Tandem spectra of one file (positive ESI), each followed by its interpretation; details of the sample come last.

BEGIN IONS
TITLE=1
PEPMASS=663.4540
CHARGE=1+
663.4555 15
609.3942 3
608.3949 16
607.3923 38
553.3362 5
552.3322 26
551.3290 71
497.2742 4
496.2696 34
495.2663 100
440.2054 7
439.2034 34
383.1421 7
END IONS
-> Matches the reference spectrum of Tris(2,4-di-tert-butylphenyl)phosphate. Formula C42H63O4P, ion [M+H]+, structure CC(C)(C)c1ccc(OP(=O)(Oc2ccc(C(C)(C)C)cc2C(C)(C)C)Oc2ccc(C(C)(C)C)cc2C(C)(C)C)c(C(C)(C)C)c1. Compound class: Organic phosphoric acids and derivatives. Observed at 517 s.
Assigned peaks: 439.2034: C26H32O4P+; 495.2663: C30H40O4P+ (C12H24 lost); 551.3290: C34H48O4P+ (C8H16 lost); 607.3923: C38H56O4P+ (C4H8 lost); 663.4555: C42H64O4P+ precursor

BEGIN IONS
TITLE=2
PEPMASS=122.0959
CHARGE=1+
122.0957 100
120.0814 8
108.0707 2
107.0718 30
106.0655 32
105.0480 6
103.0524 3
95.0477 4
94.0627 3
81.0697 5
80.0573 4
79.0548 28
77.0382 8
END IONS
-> The ion is C8H12N+. Observed at 500 s.
Assigned peaks: 77.0382: C6H5+ (C2H7N lost); 79.0548: C6H7+ (C2H5N lost); 81.0697: C6H9+ (C2H3N lost); 106.0655: C7H8N+ (CH4 lost); 107.0718: C7H9N+•; 122.0957: C8H12N+ precursor

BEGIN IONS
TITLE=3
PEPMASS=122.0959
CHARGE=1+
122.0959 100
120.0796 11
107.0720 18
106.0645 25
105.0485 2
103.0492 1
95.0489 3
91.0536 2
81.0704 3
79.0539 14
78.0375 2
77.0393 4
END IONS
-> The ion is C8H12N+. Observed at 539 s.
Assigned peaks: 77.0393: C6H5+ (C2H7N lost); 79.0539: C6H7+ (C2H5N lost); 81.0704: C6H9+ (C2H3N lost); 91.0536: C7H7+ (CH5N lost); 106.0645: C7H8N+ (CH4 lost); 107.0720: C7H9N+•; 122.0959: C8H12N+ precursor

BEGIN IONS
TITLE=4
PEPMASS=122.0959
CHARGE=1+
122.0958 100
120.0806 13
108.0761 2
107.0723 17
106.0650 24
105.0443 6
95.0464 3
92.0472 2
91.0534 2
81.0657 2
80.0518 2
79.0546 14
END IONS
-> The ion is C8H12N+. Observed at 534 s.
Assigned peaks: 79.0546: C6H7+ (C2H5N lost); 91.0534: C7H7+ (CH5N lost); 106.0650: C7H8N+ (CH4 lost); 107.0723: C7H9N+•; 122.0958: C8H12N+ precursor

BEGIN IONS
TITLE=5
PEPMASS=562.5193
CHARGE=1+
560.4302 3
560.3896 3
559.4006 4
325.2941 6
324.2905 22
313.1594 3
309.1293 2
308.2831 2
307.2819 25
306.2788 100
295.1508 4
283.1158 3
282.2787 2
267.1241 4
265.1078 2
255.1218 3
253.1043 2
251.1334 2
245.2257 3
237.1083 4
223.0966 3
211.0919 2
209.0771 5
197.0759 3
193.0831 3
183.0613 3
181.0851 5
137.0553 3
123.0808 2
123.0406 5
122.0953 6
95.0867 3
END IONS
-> The ion is C36H68NO3+. Observed at 527 s.
Ranked candidates for C36H67NO3 [M+H]+: CCCCCC=CCC=CCCCCCCCC(=O)NCCOC(=O)CCCCCCCCCCCCCCC (in silico) 0.09; 2-(hexadecanoylamino)ethyl (9Z,12Z)-octadeca-9,12-dienoate, CCCCCC=CCC=CCCCCCCCC(=O)OCCNC(=O)CCCCCCCCCCCCCCC 0.08; N-hexadecanoyl-N-(2-hydroxyethyl)octadeca-9,12-dienamide, CCCCCC=CCC=CCCCCCCCC(=O)N(CCO)C(=O)CCCCCCCCCCCCCCC 0.04; something else 0.79
Assigned peaks: 122.0953: C8H12N+; 181.0851: C10H13O3+; 306.2788: C20H36NO+; 324.2905: C20H38NO2+

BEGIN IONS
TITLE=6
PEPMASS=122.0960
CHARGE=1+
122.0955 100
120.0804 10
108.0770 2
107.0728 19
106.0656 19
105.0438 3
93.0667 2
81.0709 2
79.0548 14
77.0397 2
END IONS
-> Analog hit: 3,5-Dimethylpyridine | Cc1cncc(C)c1 | [M+H]+ | delta +14.0157 | +CH2. So [M+H]+ of C8H11N. Probably one more CH2 (methylated form or homolog); the site is not known. The link is tentative. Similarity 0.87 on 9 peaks. Observed at 532 s.
Assigned peaks: 79.0548: C6H7+ (C2H5N lost); 106.0656: C7H8N+ (CH4 lost); 107.0728: C7H9N+•; 122.0955: C8H12N+ precursor

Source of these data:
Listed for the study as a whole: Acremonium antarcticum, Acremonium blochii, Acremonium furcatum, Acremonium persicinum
MS platform: impact HD
Preparation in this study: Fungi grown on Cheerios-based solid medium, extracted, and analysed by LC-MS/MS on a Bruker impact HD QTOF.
Material: fungal culture extract
Medium: Cheerios-based medium
Study: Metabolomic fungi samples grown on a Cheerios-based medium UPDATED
